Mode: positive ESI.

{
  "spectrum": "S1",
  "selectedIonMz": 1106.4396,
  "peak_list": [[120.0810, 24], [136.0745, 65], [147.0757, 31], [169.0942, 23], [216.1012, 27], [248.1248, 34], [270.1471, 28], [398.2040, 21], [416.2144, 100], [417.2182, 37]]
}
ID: Unknown. Eluted at 5.6 min.

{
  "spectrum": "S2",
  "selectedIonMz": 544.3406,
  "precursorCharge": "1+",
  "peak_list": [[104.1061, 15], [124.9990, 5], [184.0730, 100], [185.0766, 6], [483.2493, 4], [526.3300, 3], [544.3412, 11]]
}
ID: Fragments: 124.9990 C2H6O4P+, 104.1061 C5H14NO+. LPC 20:4, C28H50NO7P, [M+H]+; lysophosphatidylcholine by its class-specific fragments. The chain is known only by its carbons and double bonds. Eluted at 6.3 min.

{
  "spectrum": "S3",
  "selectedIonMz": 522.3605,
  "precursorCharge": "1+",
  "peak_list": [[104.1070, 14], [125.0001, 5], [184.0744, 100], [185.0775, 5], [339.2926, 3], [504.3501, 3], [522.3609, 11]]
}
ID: Assigned ions: 125.0001 C2H6O4P+, 104.1070 C5H14NO+. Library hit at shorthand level: LPC 18:1 | C26H52NO7P | [M+H]+. The chain is known only by its carbons and double bonds. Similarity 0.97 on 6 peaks. Eluted at 6.7 min.

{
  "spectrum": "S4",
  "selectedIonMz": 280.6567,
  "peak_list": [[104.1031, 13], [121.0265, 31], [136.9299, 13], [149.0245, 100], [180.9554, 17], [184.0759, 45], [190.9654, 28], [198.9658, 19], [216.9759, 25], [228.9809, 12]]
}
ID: Not annotated. Eluted at 6.8 min.

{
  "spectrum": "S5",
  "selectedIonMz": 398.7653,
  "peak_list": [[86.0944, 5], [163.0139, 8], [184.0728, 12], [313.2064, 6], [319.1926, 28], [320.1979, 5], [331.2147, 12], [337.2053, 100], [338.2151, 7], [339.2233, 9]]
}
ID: No confident match or formula. Eluted at 7.3 min.

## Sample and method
Species: Homo sapiens
Instrument: maXis
Material: plasma
Project: S aureus infection biomarkers
